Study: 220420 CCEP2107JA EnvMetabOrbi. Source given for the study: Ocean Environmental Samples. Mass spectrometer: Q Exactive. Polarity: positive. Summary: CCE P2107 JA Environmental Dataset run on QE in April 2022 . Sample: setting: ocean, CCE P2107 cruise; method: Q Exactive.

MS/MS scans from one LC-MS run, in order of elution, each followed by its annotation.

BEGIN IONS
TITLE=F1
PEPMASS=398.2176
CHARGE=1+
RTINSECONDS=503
215.1074 418 C14H15O2+ (loss of C6H17NO5)
229.1223 470
243.1382 508
261.1125 380
271.1331 633 C17H19O3+ (loss of C3H13NO4)
285.1487 446 C18H21O3+ (loss of C2H11NO4)
289.1074 561
289.1436 532 C17H21O4+ (loss of C3H11NO3)
303.1230 447 C17H19O5+ (loss of C3H13NO2)
303.1592 735 C18H23O4+ (loss of C2H9NO3)
317.1387 408 C18H21O5+ (loss of C2H11NO2)
321.1331 508 C17H21O6+ (loss of C3H11NO)
321.1701 509 C18H25O5+ (loss of C2H7NO2)
331.1543 779 C19H23O5+ (loss of CH9NO2)
349.1277 669
349.1651 999 C19H25O6+ (loss of CH7NO)
363.1803 624 C20H27O6+ (loss of H2O + NH3)
381.1913 552 C20H29O7+ (loss of NH3)
END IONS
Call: Ion C20H32NO7+, likely [M+NH4]+ of C20H28O7; structure open.

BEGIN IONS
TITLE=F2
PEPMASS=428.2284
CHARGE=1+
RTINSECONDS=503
231.1020 389 C14H15O3+ (loss of C7H19NO5)
241.1228 445
259.1330 406
273.1123 420
273.1485 488
287.1277 404
301.1435 818 C18H21O4+ (loss of C3H13NO4)
315.1591 419 C19H23O4+ (loss of C2H11NO4)
319.1173 441
319.1541 586 C18H23O5+ (loss of C3H11NO3)
329.1386 444 C19H21O5+ (loss of C2H13NO3)
333.1697 701 C19H25O5+ (loss of C2H9NO3)
347.1488 490 C19H23O6+ (loss of C2H11NO2)
351.1431 409
361.1646 756 C20H25O6+ (loss of CH9NO2)
379.1371 547
379.1755 999 C20H27O7+ (loss of CH7NO)
393.1909 479 C21H29O7+ (loss of H2O + NH3)
END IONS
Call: Ion C21H34NO8+, likely [M+NH4]+ of C21H30O8; structure open.

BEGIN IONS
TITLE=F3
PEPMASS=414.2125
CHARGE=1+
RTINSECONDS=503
199.1120 265 C14H15O+
217.1224 240 C14H17O2+ (loss of C6H15NO6)
227.1072 372 C15H15O2+ (loss of C5H17NO6)
245.1174 389
259.1331 510
273.1123 375
277.1436 266 C16H21O4+ (loss of C4H11NO4)
287.1279 619 C17H19O4+ (loss of C3H13NO4)
291.1228 245
305.1385 577 C17H21O5+ (loss of C3H11NO3)
315.1228 310 C18H19O5+ (loss of C2H13NO3)
319.1542 564 C18H23O5+ (loss of C2H9NO3)
333.1334 444 C18H21O6+ (loss of C2H11NO2)
337.1648 361 C18H25O6+ (loss of C2H7NO2)
347.1489 535 C19H23O6+ (loss of CH9NO2)
365.1601 999 C19H25O7+ (loss of CH7NO)
379.1750 323 C20H27O7+ (loss of H2O + NH3)
397.1873 272 C20H29O8+ (loss of NH3)
END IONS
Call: Ion C20H32NO8+, likely [M+NH4]+ of C20H28O8; structure open.

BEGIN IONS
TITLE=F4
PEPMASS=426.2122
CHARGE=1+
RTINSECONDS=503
229.1224 275 C15H17O2+ (loss of C6H15NO6)
239.1073 242
243.1382 265 C16H19O2+ (loss of C5H13NO6)
257.1174 334
271.1330 438
285.1123 287
289.1437 268 C17H21O4+ (loss of C4H11NO4)
299.1280 489 C18H19O4+ (loss of C3H13NO4)
303.1593 231 C18H23O4+ (loss of C3H9NO4)
317.1386 558 C18H21O5+ (loss of C3H11NO3)
327.1228 226 C19H19O5+ (loss of C2H13NO3)
331.1541 619 C19H23O5+ (loss of C2H9NO3)
345.1333 413 C19H21O6+ (loss of C2H11NO2)
349.1648 380 C19H25O6+ (loss of C2H7NO2)
359.1489 506 C20H23O6+ (loss of CH9NO2)
377.1597 999 C20H25O7+ (loss of CH7NO)
391.1746 322 C21H27O7+ (loss of H2O + NH3)
409.1859 354 C21H29O8+ (loss of NH3)
END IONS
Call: Ion C21H32NO8+, likely [M+NH4]+ of C21H28O8; structure open.

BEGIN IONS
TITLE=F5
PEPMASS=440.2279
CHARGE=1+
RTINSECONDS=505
253.1235 338
271.1329 382
285.1487 565
299.1280 336
303.1593 322 C18H23O4+ (loss of C4H11NO4)
313.1438 660 C19H21O4+ (loss of C3H13NO4)
327.1595 368 C20H23O4+ (loss of C2H11NO4)
331.1172 328
331.1543 567 C19H23O5+ (loss of C3H11NO3)
345.1699 741 C20H25O5+ (loss of C2H9NO3)
359.1490 411 C20H23O6+ (loss of C2H11NO2)
363.1434 323 C19H23O7+ (loss of C3H11NO)
363.1812 371 C20H27O6+ (loss of C2H7NO2)
373.1654 739 C21H25O6+ (loss of CH9NO2)
391.1367 323
391.1754 999 C21H27O7+ (loss of CH7NO)
405.1923 591 C22H29O7+ (loss of H2O + NH3)
423.2062 457
END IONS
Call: Ion C22H34NO8+, likely [M+NH4]+ of C22H30O8; structure open.

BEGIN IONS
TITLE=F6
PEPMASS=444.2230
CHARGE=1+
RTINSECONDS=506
215.1073 425 C14H15O2+
229.1226 395 C15H17O2+
243.1023 415 C15H15O3+
257.1174 548
275.1278 601
285.1123 550
289.1436 506
299.1280 400 C18H19O4+ (loss of C3H15NO5)
303.1229 644
317.1387 793 C18H21O5+ (loss of C3H13NO4)
335.1494 776 C18H23O6+ (loss of C3H11NO3)
345.1333 501 C19H21O6+ (loss of C2H13NO3)
349.1649 563 C19H25O6+ (loss of C2H9NO3)
363.1440 737 C19H23O7+ (loss of C2H11NO2)
367.1759 500 C19H27O7+ (loss of C2H7NO2)
377.1593 583 C20H25O7+ (loss of CH9NO2)
395.1314 416
395.1707 999 C20H27O8+ (loss of CH7NO)
END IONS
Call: Ion C21H34NO9+, likely [M+NH4]+ of C21H30O9; structure open.

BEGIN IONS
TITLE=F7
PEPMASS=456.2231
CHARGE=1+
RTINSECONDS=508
227.1075 367 C15H15O2+
241.1232 386 C16H17O2+
269.1175 466
283.1330 346
287.1279 480
297.1123 382
301.1439 556
315.1228 509
329.1385 732 C19H21O5+ (loss of C3H13NO4)
347.1491 673 C19H23O6+ (loss of C3H11NO3)
357.1335 401 C20H21O6+ (loss of C2H13NO3)
361.1648 599 C20H25O6+ (loss of C2H9NO3)
375.1441 539 C20H23O7+ (loss of C2H11NO2)
379.1753 474 C20H27O7+ (loss of C2H7NO2)
389.1592 658 C21H25O7+ (loss of CH9NO2)
407.1703 999 C21H27O8+ (loss of CH7NO)
421.1812 377
439.1983 376
END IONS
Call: Ion C22H34NO9+, likely [M+NH4]+ of C22H30O9; structure open.

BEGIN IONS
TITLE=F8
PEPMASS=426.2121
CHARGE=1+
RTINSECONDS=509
229.1226 298 C15H17O2+ (loss of C6H15NO6)
239.1075 280
243.1383 283 C16H19O2+ (loss of C5H13NO6)
257.1174 350
271.1330 486
285.1124 266
289.1435 346 C17H21O4+ (loss of C4H11NO4)
299.1279 532 C18H19O4+ (loss of C3H13NO4)
303.1592 288 C18H23O4+ (loss of C3H9NO4)
317.1387 623 C18H21O5+ (loss of C3H11NO3)
327.1229 246 C19H19O5+ (loss of C2H13NO3)
331.1539 704 C19H23O5+ (loss of C2H9NO3)
345.1333 388 C19H21O6+ (loss of C2H11NO2)
349.1650 500 C19H25O6+ (loss of C2H7NO2)
359.1487 491 C20H23O6+ (loss of CH9NO2)
377.1594 999 C20H25O7+ (loss of CH7NO)
391.1747 363 C21H27O7+ (loss of H2O + NH3)
409.1857 401 C21H29O8+ (loss of NH3)
END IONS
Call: Ion C21H32NO8+, likely [M+NH4]+ of C21H28O8; structure open.

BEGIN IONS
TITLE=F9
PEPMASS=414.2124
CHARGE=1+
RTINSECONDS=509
217.1226 308 C14H17O2+ (loss of C6H15NO6)
227.1072 389 C15H15O2+ (loss of C5H17NO6)
231.1382 249 C15H19O2+ (loss of C5H13NO6)
241.1232 254
245.1174 410
259.1330 496
273.1124 318
277.1436 282 C16H21O4+ (loss of C4H11NO4)
287.1278 562 C17H19O4+ (loss of C3H13NO4)
291.1593 243 C17H23O4+ (loss of C3H9NO4)
305.1385 642 C17H21O5+ (loss of C3H11NO3)
315.1226 309 C18H19O5+ (loss of C2H13NO3)
319.1542 568 C18H23O5+ (loss of C2H9NO3)
333.1332 456 C18H21O6+ (loss of C2H11NO2)
337.1647 385 C18H25O6+ (loss of C2H7NO2)
347.1489 554 C19H23O6+ (loss of CH9NO2)
365.1597 999 C19H25O7+ (loss of CH7NO)
379.1747 293 C20H27O7+ (loss of H2O + NH3)
END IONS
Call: Ion C20H32NO8+, likely [M+NH4]+ of C20H28O8; structure open.

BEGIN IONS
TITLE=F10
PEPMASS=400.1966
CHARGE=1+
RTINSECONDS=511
203.1070 287 C13H15O2+ (loss of C6H15NO6)
213.0918 310 C14H13O2+ (loss of C5H17NO6)
217.1225 290 C14H17O2+ (loss of C5H13NO6)
231.1020 531
245.1174 529
259.0966 400
263.1279 386 C15H19O4+ (loss of C4H11NO4)
273.1124 572 C16H17O4+ (loss of C3H13NO4)
273.1485 279 C17H21O3+ (loss of C2H9NO5)
291.1229 796 C16H19O5+ (loss of C3H11NO3)
305.1386 551 C17H21O5+ (loss of C2H9NO3)
319.1176 527 C17H19O6+ (loss of C2H11NO2)
323.1489 507 C17H23O6+ (loss of C2H7NO2)
333.1331 422 C18H21O6+ (loss of CH9NO2)
333.1702 305
351.1439 999 C18H23O7+ (loss of CH7NO)
351.1815 345
383.1696 319 C19H27O8+ (loss of NH3)
END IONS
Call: Ion C19H30NO8+, likely [M+NH4]+ of C19H26O8; structure open.

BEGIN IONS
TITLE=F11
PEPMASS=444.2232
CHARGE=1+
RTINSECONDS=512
229.1224 427 C15H17O2+
243.1023 467 C15H15O3+
257.1173 590
261.1124 414
275.1279 514
285.1124 539
289.1074 456
289.1437 461
303.1229 678
317.1387 759 C18H21O5+ (loss of C3H13NO4)
335.1494 726 C18H23O6+ (loss of C3H11NO3)
345.1334 531 C19H21O6+ (loss of C2H13NO3)
349.1649 541 C19H25O6+ (loss of C2H9NO3)
353.1601 413 C18H25O7+ (loss of C3H9NO2)
363.1440 781 C19H23O7+ (loss of C2H11NO2)
367.1756 470 C19H27O7+ (loss of C2H7NO2)
377.1591 637 C20H25O7+ (loss of CH9NO2)
395.1707 999 C20H27O8+ (loss of CH7NO)
END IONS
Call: Ion C21H34NO9+, likely [M+NH4]+ of C21H30O9; structure open.

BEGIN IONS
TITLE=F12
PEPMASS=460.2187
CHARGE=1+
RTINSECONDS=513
114.0915 834
145.1337 760
231.1019 567 C14H15O3+
245.1175 500 C15H17O3+
259.0967 645
273.1122 698
277.1073 470
291.1231 655
301.1071 516
305.1387 492
319.1179 805
333.1335 679 C18H21O6+ (loss of C3H13NO4)
351.1442 988 C18H23O7+ (loss of C3H11NO3)
365.1597 522 C19H25O7+ (loss of C2H9NO3)
379.1388 855 C19H23O8+ (loss of C2H11NO2)
393.1505 607
411.1649 999 C20H27O9+ (loss of CH7NO)
416.2313 482
END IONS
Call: The ion is C21H34NO10+.

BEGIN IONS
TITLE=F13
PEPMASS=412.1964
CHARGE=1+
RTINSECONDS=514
215.1071 393 C14H15O2+ (loss of C6H15NO6)
229.1227 436 C15H17O2+ (loss of C5H13NO6)
243.1017 459
257.1174 559
275.1279 449 C16H19O4+ (loss of C4H11NO4)
285.1124 501 C17H17O4+ (loss of C3H13NO4)
285.1487 465 C18H21O3+ (loss of C2H9NO5)
289.1436 377 C17H21O4+ (loss of C3H9NO4)
303.1229 698 C17H19O5+ (loss of C3H11NO3)
317.1384 610 C18H21O5+ (loss of C2H9NO3)
317.1753 511 C19H25O4+ (loss of CH5NO4)
331.1174 435 C18H19O6+ (loss of C2H11NO2)
335.1489 681 C18H23O6+ (loss of C2H7NO2)
345.1701 677
363.1436 999 C19H23O7+ (loss of CH7NO)
363.1816 632
377.1972 419
395.1694 447 C20H27O8+ (loss of NH3)
END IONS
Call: Ion C20H30NO8+, likely [M+NH4]+ of C20H26O8; structure open.

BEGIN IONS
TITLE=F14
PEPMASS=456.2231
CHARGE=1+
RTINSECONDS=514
227.1075 403 C15H15O2+
241.1230 437 C16H17O2+
245.1173 376 C15H17O3+
255.1016 387
269.1173 580
287.1277 581
297.1124 416
301.1438 592
315.1225 564
329.1384 772 C19H21O5+ (loss of C3H13NO4)
347.1490 794 C19H23O6+ (loss of C3H11NO3)
357.1333 400 C20H21O6+ (loss of C2H13NO3)
361.1646 615 C20H25O6+ (loss of C2H9NO3)
375.1437 643 C20H23O7+ (loss of C2H11NO2)
379.1754 555 C20H27O7+ (loss of C2H7NO2)
389.1588 657 C21H25O7+ (loss of CH9NO2)
407.1696 999 C21H27O8+ (loss of CH7NO)
421.1805 413
END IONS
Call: Ion C22H34NO9+, likely [M+NH4]+ of C22H30O9; structure open.

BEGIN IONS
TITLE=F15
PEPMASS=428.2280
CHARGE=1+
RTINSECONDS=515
227.1072 380 C15H15O2+
241.1228 520
259.1331 487
273.1123 348
273.1487 618
287.1277 467
301.1438 854 C18H21O4+ (loss of C3H13NO4)
305.1385 345
319.1175 400
319.1544 612 C18H23O5+ (loss of C3H11NO3)
329.1385 514 C19H21O5+ (loss of C2H13NO3)
333.1699 700 C19H25O5+ (loss of C2H9NO3)
347.1490 534 C19H23O6+ (loss of C2H11NO2)
351.1808 356 C19H27O6+ (loss of C2H7NO2)
361.1649 732 C20H25O6+ (loss of CH9NO2)
379.1370 437
379.1756 999 C20H27O7+ (loss of CH7NO)
393.1935 421
END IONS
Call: Ion C21H34NO8+, likely [M+NH4]+ of C21H30O8; structure open.

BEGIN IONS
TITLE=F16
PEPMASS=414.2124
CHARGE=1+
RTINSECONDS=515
217.1226 314 C14H17O2+ (loss of C6H15NO6)
227.1073 400 C15H15O2+ (loss of C5H17NO6)
231.1025 270
245.1176 506
255.1020 281
259.1332 606
273.1124 379
277.1439 301 C16H21O4+ (loss of C4H11NO4)
287.1280 758 C17H19O4+ (loss of C3H13NO4)
305.1387 728 C17H21O5+ (loss of C3H11NO3)
315.1230 331 C18H19O5+ (loss of C2H13NO3)
319.1544 667 C18H23O5+ (loss of C2H9NO3)
333.1334 552 C18H21O6+ (loss of C2H11NO2)
337.1649 464 C18H25O6+ (loss of C2H7NO2)
347.1490 549 C19H23O6+ (loss of CH9NO2)
365.1599 999 C19H25O7+ (loss of CH7NO)
379.1752 362 C20H27O7+ (loss of H2O + NH3)
397.1866 308 C20H29O8+ (loss of NH3)
END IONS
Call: Ion C20H32NO8+, likely [M+NH4]+ of C20H28O8; structure open.

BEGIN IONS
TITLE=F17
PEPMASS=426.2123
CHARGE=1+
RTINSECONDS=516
229.1227 320 C15H17O2+ (loss of C6H15NO6)
239.1077 298
243.1390 313 C16H19O2+ (loss of C5H13NO6)
257.1182 415
271.1340 518
285.1133 316
289.1447 341 C17H21O4+ (loss of C4H11NO4)
299.1291 585 C18H19O4+ (loss of C3H13NO4)
303.1603 304 C18H23O4+ (loss of C3H9NO4)
317.1396 668 C18H21O5+ (loss of C3H11NO3)
331.1552 704 C19H23O5+ (loss of C2H9NO3)
345.1344 443 C19H21O6+ (loss of C2H11NO2)
349.1659 523 C19H25O6+ (loss of C2H7NO2)
359.1498 518 C20H23O6+ (loss of CH9NO2)
359.1874 278
377.1592 999 C20H25O7+ (loss of CH7NO)
391.1753 310 C21H27O7+ (loss of H2O + NH3)
409.1852 448 C21H29O8+ (loss of NH3)
END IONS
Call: Ion C21H32NO8+, likely [M+NH4]+ of C21H28O8; structure open.

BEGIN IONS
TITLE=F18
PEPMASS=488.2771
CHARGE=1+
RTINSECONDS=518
86.0967 200 C5H12N+
104.1071 894 C5H14NO+
184.0736 999 C5H15NO4P+
269.1175 98
273.1128 94
287.1281 113 C13H22NO4P+•
301.1074 95
301.1441 128 C14H24NO4P+•
329.1393 142 C15H24NO5P+•
347.1500 103 C15H26NO6P+•
361.1654 151 C16H28NO6P+•
379.1388 118
379.1772 101
389.1626 127
407.1776 113
421.1907 113
439.1570 110
439.2002 109
END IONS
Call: lysophosphatidylcholine; LPC 16:4; C24H42NO7P; [M+H]+. Double-bond position and branching are not determined.

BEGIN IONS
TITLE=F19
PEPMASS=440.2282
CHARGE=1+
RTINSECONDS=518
253.1234 310
267.1381 271
271.1331 417
285.1487 492
299.1279 356
303.1592 280 C18H23O4+ (loss of C4H11NO4)
313.1437 639 C19H21O4+ (loss of C3H13NO4)
327.1596 293 C20H23O4+ (loss of C2H11NO4)
331.1542 568 C19H23O5+ (loss of C3H11NO3)
341.1389 354 C20H21O5+ (loss of C2H13NO3)
345.1699 688 C20H25O5+ (loss of C2H9NO3)
359.1490 458 C20H23O6+ (loss of C2H11NO2)
363.1808 385 C20H27O6+ (loss of C2H7NO2)
373.1650 669 C21H25O6+ (loss of CH9NO2)
391.1367 281
391.1757 999 C21H27O7+ (loss of CH7NO)
405.1902 596 C22H29O7+ (loss of H2O + NH3)
423.2074 410
END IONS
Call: Ion C22H34NO8+, likely [M+NH4]+ of C22H30O8; structure open.

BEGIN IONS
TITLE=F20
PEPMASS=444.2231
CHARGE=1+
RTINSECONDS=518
215.1073 435 C14H15O2+
229.1228 427 C15H17O2+
243.1023 425 C15H15O3+
257.1174 529
261.1125 374
275.1281 495
285.1125 461
289.1437 475
303.1230 622
317.1386 704 C18H21O5+ (loss of C3H13NO4)
321.1333 390
335.1493 737 C18H23O6+ (loss of C3H11NO3)
345.1332 429 C19H21O6+ (loss of C2H13NO3)
349.1646 484 C19H25O6+ (loss of C2H9NO3)
363.1440 914 C19H23O7+ (loss of C2H11NO2)
367.1761 404 C19H27O7+ (loss of C2H7NO2)
377.1593 590 C20H25O7+ (loss of CH9NO2)
395.1708 999 C20H27O8+ (loss of CH7NO)
END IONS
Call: Ion C21H34NO9+, likely [M+NH4]+ of C21H30O9; structure open.

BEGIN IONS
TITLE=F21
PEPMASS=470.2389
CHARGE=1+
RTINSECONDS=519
283.1329 589
287.1279 474
301.1438 543
311.1278 468
315.1225 478
315.1591 564
325.1434 452 C20H21O4+ (loss of C3H15NO5)
329.1385 555
343.1543 902 C20H23O5+ (loss of C3H13NO4)
361.1273 543
361.1653 651 C20H25O6+ (loss of C3H11NO3)
371.1493 514 C21H23O6+ (loss of C2H13NO3)
375.1803 573 C21H27O6+ (loss of C2H9NO3)
389.1598 638 C21H25O7+ (loss of C2H11NO2)
393.1916 445 C21H29O7+ (loss of C2H7NO2)
403.1755 743 C22H27O7+ (loss of CH9NO2)
421.1453 546
421.1862 999 C22H29O8+ (loss of CH7NO)
END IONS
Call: Ion C23H36NO9+, likely [M+NH4]+ of C23H32O9; structure open.

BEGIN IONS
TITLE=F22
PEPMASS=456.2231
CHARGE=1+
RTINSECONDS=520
241.1234 320 C16H17O2+
259.1333 326 C16H19O3+ (loss of C6H15NO6)
269.1176 457
283.1330 317
287.1279 463
297.1123 345
301.1436 457
315.1230 462
319.1544 341 C18H23O5+ (loss of C4H11NO4)
329.1385 680 C19H21O5+ (loss of C3H13NO4)
347.1493 698 C19H23O6+ (loss of C3H11NO3)
357.1331 368 C20H21O6+ (loss of C2H13NO3)
361.1647 512 C20H25O6+ (loss of C2H9NO3)
375.1440 575 C20H23O7+ (loss of C2H11NO2)
379.1754 593 C20H27O7+ (loss of C2H7NO2)
389.1589 565 C21H25O7+ (loss of CH9NO2)
407.1699 999 C21H27O8+ (loss of CH7NO)
421.1786 326
END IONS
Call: Ion C22H34NO9+, likely [M+NH4]+ of C22H30O9; structure open.

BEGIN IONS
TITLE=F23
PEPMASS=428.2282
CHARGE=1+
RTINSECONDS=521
181.1225 999 C11H17O2+
241.1230 364
245.1174 338
259.1331 421
273.1487 452
287.1278 420
301.1438 732 C18H21O4+ (loss of C3H13NO4)
319.1176 362
319.1543 587 C18H23O5+ (loss of C3H11NO3)
329.1385 392 C19H21O5+ (loss of C2H13NO3)
333.1698 566 C19H25O5+ (loss of C2H9NO3)
347.1489 486 C19H23O6+ (loss of C2H11NO2)
351.1434 302 C18H23O7+ (loss of C3H11NO)
351.1809 311 C19H27O6+ (loss of C2H7NO2)
361.1647 640 C20H25O6+ (loss of CH9NO2)
379.1370 365
379.1754 839 C20H27O7+ (loss of CH7NO)
393.1919 354 C21H29O7+ (loss of H2O + NH3)
END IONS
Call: Ion C21H34NO8+, likely [M+NH4]+ of C21H30O8; structure open.

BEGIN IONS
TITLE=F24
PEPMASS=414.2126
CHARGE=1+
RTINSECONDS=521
199.1121 261 C14H15O+
217.1224 258 C14H17O2+ (loss of C6H15NO6)
227.1073 401 C15H15O2+ (loss of C5H17NO6)
245.1175 466
255.1021 274
259.1332 546
273.1122 396
277.1436 279 C16H21O4+ (loss of C4H11NO4)
287.1280 654 C17H19O4+ (loss of C3H13NO4)
305.1386 687 C17H21O5+ (loss of C3H11NO3)
315.1230 292 C18H19O5+ (loss of C2H13NO3)
319.1542 589 C18H23O5+ (loss of C2H9NO3)
333.1334 538 C18H21O6+ (loss of C2H11NO2)
337.1647 395 C18H25O6+ (loss of C2H7NO2)
347.1488 522 C19H23O6+ (loss of CH9NO2)
365.1598 999 C19H25O7+ (loss of CH7NO)
379.1755 328 C20H27O7+ (loss of H2O + NH3)
397.1859 284 C20H29O8+ (loss of NH3)
END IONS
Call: Ion C20H32NO8+, likely [M+NH4]+ of C20H28O8; structure open.

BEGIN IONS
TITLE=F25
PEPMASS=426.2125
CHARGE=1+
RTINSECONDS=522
229.1227 396 C15H17O2+ (loss of C6H15NO6)
239.1078 309
243.1384 321 C16H19O2+ (loss of C5H13NO6)
257.1174 450
271.1330 560
285.1123 357
289.1437 373 C17H21O4+ (loss of C4H11NO4)
299.1281 593 C18H19O4+ (loss of C3H13NO4)
303.1592 330 C18H23O4+ (loss of C3H9NO4)
317.1387 718 C18H21O5+ (loss of C3H11NO3)
331.1541 717 C19H23O5+ (loss of C2H9NO3)
345.1335 512 C19H21O6+ (loss of C2H11NO2)
349.1650 471 C19H25O6+ (loss of C2H7NO2)
359.1486 506 C20H23O6+ (loss of CH9NO2)
359.1868 302
377.1594 999 C20H25O7+ (loss of CH7NO)
391.1746 341 C21H27O7+ (loss of H2O + NH3)
409.1838 436
END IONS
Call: Ion C21H32NO8+, likely [M+NH4]+ of C21H28O8; structure open.

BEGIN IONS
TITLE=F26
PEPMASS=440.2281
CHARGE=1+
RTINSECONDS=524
243.1383 305 C16H19O2+ (loss of C6H15NO6)
253.1228 335
271.1331 416
285.1488 498
299.1282 346
303.1592 297 C18H23O4+ (loss of C4H11NO4)
313.1437 669 C19H21O4+ (loss of C3H13NO4)
327.1595 330 C20H23O4+ (loss of C2H11NO4)
331.1544 617 C19H23O5+ (loss of C3H11NO3)
341.1387 318 C20H21O5+ (loss of C2H13NO3)
345.1699 621 C20H25O5+ (loss of C2H9NO3)
359.1492 407 C20H23O6+ (loss of C2H11NO2)
363.1807 483 C20H27O6+ (loss of C2H7NO2)
373.1649 617 C21H25O6+ (loss of CH9NO2)
391.1367 296
391.1756 999 C21H27O7+ (loss of CH7NO)
405.1914 472 C22H29O7+ (loss of H2O + NH3)
423.2062 440
END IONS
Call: Ion C22H34NO8+, likely [M+NH4]+ of C22H30O8; structure open.

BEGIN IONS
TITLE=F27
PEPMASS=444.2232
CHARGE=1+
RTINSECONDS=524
215.1071 423 C14H15O2+
229.1227 361 C15H17O2+
243.1022 421 C15H15O3+
257.1173 540
261.1124 350
275.1281 512
285.1125 473
289.1437 397
303.1230 586
317.1387 714 C18H21O5+ (loss of C3H13NO4)
335.1493 739 C18H23O6+ (loss of C3H11NO3)
345.1331 436 C19H21O6+ (loss of C2H13NO3)
349.1648 514 C19H25O6+ (loss of C2H9NO3)
353.1600 402 C18H25O7+ (loss of C3H9NO2)
363.1440 789 C19H23O7+ (loss of C2H11NO2)
367.1759 436 C19H27O7+ (loss of C2H7NO2)
377.1594 505 C20H25O7+ (loss of CH9NO2)
395.1706 999 C20H27O8+ (loss of CH7NO)
END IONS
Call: Ion C21H34NO9+, likely [M+NH4]+ of C21H30O9; structure open.

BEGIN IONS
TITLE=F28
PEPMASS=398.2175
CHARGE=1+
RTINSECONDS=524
229.1225 307
243.1384 378
257.1174 256
271.1331 458 C17H19O3+ (loss of C3H13NO4)
275.1279 276
289.1076 386
289.1438 566 C17H21O4+ (loss of C3H11NO3)
303.1595 627 C18H23O4+ (loss of C2H9NO3)
307.1545 265 C17H23O5+ (loss of C3H9NO2)
317.1390 530 C18H21O5+ (loss of C2H11NO2)
321.1334 271 C17H21O6+ (loss of C3H11NO)
321.1702 484 C18H25O5+ (loss of C2H7NO2)
331.1544 493 C19H23O5+ (loss of CH9NO2)
335.1857 333 C19H27O5+ (loss of CH5NO2)
349.1277 365
349.1654 999 C19H25O6+ (loss of CH7NO)
363.1807 363 C20H27O6+ (loss of H2O + NH3)
381.1915 407 C20H29O7+ (loss of NH3)
END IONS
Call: Ion C20H32NO7+, likely [M+NH4]+ of C20H28O7; structure open.

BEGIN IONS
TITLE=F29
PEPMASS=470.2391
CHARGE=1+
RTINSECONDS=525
241.1233 513 C16H17O2+
269.1176 507
283.1329 709
301.1440 628
311.1279 583
315.1226 523
315.1595 675
329.1385 617
343.1545 951 C20H23O5+ (loss of C3H13NO4)
361.1273 535
361.1651 879 C20H25O6+ (loss of C3H11NO3)
371.1493 587 C21H23O6+ (loss of C2H13NO3)
375.1804 597 C21H27O6+ (loss of C2H9NO3)
389.1601 777 C21H25O7+ (loss of C2H11NO2)
403.1751 821 C22H27O7+ (loss of CH9NO2)
421.1454 494
421.1865 999 C22H29O8+ (loss of CH7NO)
435.2036 512
END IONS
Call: The ion is C23H36NO9+.
